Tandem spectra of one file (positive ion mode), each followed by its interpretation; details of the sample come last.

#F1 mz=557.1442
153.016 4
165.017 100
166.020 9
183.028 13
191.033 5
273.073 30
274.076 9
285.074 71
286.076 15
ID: The ion is C31H25O10+. Confidence 0.95. Eluted at 5.5 min.
Peak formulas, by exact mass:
165.017 = C8H5O4+
183.028 = C8H7O5+
191.033 = C10H7O4+
273.073 = C15H13O5+
285.074 = C16H13O5+

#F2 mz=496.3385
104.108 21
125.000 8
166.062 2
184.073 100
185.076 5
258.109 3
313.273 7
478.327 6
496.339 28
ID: LPC 16:0, C24H50NO7P, [M+H]+ (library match). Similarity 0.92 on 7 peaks. Eluted at 5.8 min.
Peak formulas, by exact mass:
125.000 = C2H6O4P+
166.062 = C5H13NO3P+
184.073 = C5H15NO4P+
258.109 = C8H21NO6P+
313.273 = C19H37O3+ loss of C5H14NO4P
478.327 = C24H49NO6P+ loss of H2O
496.339 = precursor

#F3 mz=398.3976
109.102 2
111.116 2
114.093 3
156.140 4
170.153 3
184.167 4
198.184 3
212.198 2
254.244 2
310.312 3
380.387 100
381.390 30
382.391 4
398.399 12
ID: The ion is C25H52NO2+. Confidence 0.98. Eluted at 8.7 min.
Peak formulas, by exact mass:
184.167 = C11H22NO+
380.387 = C25H50NO+ loss of H2O
398.399 = precursor

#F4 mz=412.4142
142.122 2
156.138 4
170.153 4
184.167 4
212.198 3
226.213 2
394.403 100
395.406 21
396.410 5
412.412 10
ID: Ion C26H54NO2+, likely [M+H]+ of C26H53NO2; structure open. Confidence 0.90. Eluted at 9.1 min.
Peak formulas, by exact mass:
394.403 = C26H52NO+ loss of H2O
412.412 = precursor

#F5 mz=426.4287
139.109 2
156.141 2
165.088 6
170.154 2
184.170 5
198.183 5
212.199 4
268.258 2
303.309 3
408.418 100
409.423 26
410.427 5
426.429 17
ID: Ion C27H56NO2+, likely [M+H]+ of C27H55NO2; structure open. Class: Fatty Acyls. Confidence 0.97. Eluted at 9.3 min.
Ranked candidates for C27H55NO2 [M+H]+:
CCCCCNC(=O)CCCCCCCCCCCCCCCCCCCCCO (in silico), p=0.06
CCCCCCCCCCCCCCCCCCCC(O)CC(=O)NCCCCC (in silico), p=0.05
CCCCCCCCCC(O)CCCCCCCCCCCC(=O)NCCCCC (in silico), p=0.03
none of these, p=0.86
Peak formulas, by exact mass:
198.183 = C12H24NO+
408.418 = C27H54NO+ loss of H2O
426.429 = precursor

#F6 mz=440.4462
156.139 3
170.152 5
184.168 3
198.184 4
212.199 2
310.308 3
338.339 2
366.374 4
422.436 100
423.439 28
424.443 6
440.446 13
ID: Ion C28H58NO2+, likely [M+H]+ of C28H57NO2; structure open. Confidence 0.96. Eluted at 9.8 min.
Ranked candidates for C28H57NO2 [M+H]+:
N-hexyl-22-hydroxydocosanamide, CCCCCCNC(=O)CCCCCCCCCCCCCCCCCCCCCO, p=0.07
CCCCCCCCCCCCCCCCCCCCC(O)CC(=O)NCCCCC (in silico), p=0.04
CCCCCCCCCCCCCCCCCCCC(O)CC(=O)NCCCCCC (in silico), p=0.03
none of these, p=0.86
Peak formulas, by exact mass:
170.152 = C10H20NO+
366.374 = C24H48NO+ loss of C4H10O
422.436 = C28H56NO+ loss of H2O
440.446 = precursor

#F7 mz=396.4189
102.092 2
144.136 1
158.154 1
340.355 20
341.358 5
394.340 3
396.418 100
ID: Ion C26H54NO+, likely [M+H]+ of C26H53NO; structure open. Confidence 0.93. Eluted at 9.8 min.
Ranked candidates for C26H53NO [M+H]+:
N-(2-methylpropyl)docosanamide, CCCCCCCCCCCCCCCCCCCCCC(=O)NCC(C)C, p=0.42
N-butyldocosanamide, CCCCCCCCCCCCCCCCCCCCCC(=O)NCCCC, p=0.15
none of these, p=0.43
Peak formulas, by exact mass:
102.092 = C5H12NO+
158.154 = C9H20NO+
340.355 = C22H46NO+ loss of C4H8
396.418 = precursor

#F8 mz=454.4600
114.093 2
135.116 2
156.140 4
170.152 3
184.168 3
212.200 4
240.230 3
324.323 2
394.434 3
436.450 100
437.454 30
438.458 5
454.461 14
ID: Ion C29H60NO2+, likely [M+H]+ of C29H59NO2; structure open. Class: Fatty Acyls. Confidence 0.97. Eluted at 10.0 min.
Ranked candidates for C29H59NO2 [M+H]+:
CCCCCCCCCCCCCCCCCCCCCC(O)CC(=O)NCCCCC (in silico), p=0.13
CCCCCNC(=O)CCCCCCCCCCCCCCCCCCCCCCCO (in silico), p=0.08
none of these, p=0.79
Peak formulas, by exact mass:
436.450 = C29H58NO+ loss of H2O
454.461 = precursor

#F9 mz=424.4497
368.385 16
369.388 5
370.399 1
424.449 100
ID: The ion is C28H58NO+. Confidence 0.99. Eluted at 10.7 min.
Peak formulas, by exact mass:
368.385 = C24H50NO+ loss of C4H8
424.449 = precursor

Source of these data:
Organism: Capsicum annuum
Instrument: maXis
Material: flower
Method: maXis QTOF, C18, positive mode
Title: 3D Nightshade MaXis
